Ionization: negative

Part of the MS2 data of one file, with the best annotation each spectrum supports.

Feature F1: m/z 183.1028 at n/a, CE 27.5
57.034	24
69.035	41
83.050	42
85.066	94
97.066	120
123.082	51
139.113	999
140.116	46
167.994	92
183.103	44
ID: Likely formula C10H16O3 ([M-H]-, ion C10H15O3-).
Fragment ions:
69.035: C4H5O-
83.050: C5H7O-
85.066: C5H9O- loss of C5H6O2
97.066: C6H9O- loss of C4H6O2
123.082: C8H11O- loss of C2H4O2
139.113: C9H15O- loss of CO2
183.103: C10H15O3- precursor

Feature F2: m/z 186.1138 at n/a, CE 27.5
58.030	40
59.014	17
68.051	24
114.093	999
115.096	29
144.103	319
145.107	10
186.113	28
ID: Likely formula C9H17NO3 ([M-H]-, ion C9H16NO3-).
Fragment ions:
58.030: C2H4NO-
114.093: C6H12NO- loss of C3H4O2
144.103: C7H14NO2- loss of C2H2O
186.113: C9H16NO3- precursor
Ranked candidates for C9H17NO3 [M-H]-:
0.49 3-[acetyl(butyl)amino]propanoic acid, CCCCN(CCC(=O)O)C(C)=O
0.51 not listed

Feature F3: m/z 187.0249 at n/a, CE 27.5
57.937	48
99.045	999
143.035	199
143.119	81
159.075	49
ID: Likely formula C7H8O6 ([M-H]-, ion C7H7O6-).
Fragment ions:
99.045: C5H7O2- loss of C2O4
143.035: C6H7O4- loss of CO2
Ranked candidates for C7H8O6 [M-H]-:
0.15 Homoaconitic acid, O=C(O)C=C(CCC(=O)O)C(=O)O
0.07 but-2-ene-1,2,3-tricarboxylic acid, CC(C(=O)O)=C(CC(=O)O)C(=O)O
0.78 not listed

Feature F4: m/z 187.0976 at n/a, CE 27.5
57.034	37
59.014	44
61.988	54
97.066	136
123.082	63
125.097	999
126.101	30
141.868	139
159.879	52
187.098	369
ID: Likely formula C9H16O4 ([M-H]-, ion C9H15O4-).
Fragment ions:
59.014: C2H3O2-
97.066: C6H9O- loss of C3H6O3
123.082: C8H11O- loss of CH2O2 + H2O
125.097: C8H13O- loss of CH2O3
187.098: C9H15O4- precursor
Ranked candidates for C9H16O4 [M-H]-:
0.30 Azelaic acid, O=C(O)CCCCCCCC(=O)O
0.70 not listed

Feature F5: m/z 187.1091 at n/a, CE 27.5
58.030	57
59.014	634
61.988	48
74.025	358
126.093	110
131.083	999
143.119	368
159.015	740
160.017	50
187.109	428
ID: Likely formula C8H16N2O3 ([M-H]-, ion C8H15N2O3-). Likely class: Carboxylic acids and derivatives.
Fragment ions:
58.030: C2H4NO-
59.014: C2H3O2-
74.025: C2H4NO2-
126.093: C7H12NO- loss of CH3NO2
131.083: C5H11N2O2- loss of C3H4O
143.119: C7H15N2O- loss of CO2
187.109: C8H15N2O3- precursor
Ranked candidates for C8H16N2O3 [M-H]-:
0.11 5-amino-2-(propanoylamino)pentanoic acid, CCC(=O)NC(CCCN)C(=O)O (in silico)
0.04 N-alpha-acetyllysine, CC(=O)NC(CCCCN)C(=O)O
0.85 not listed
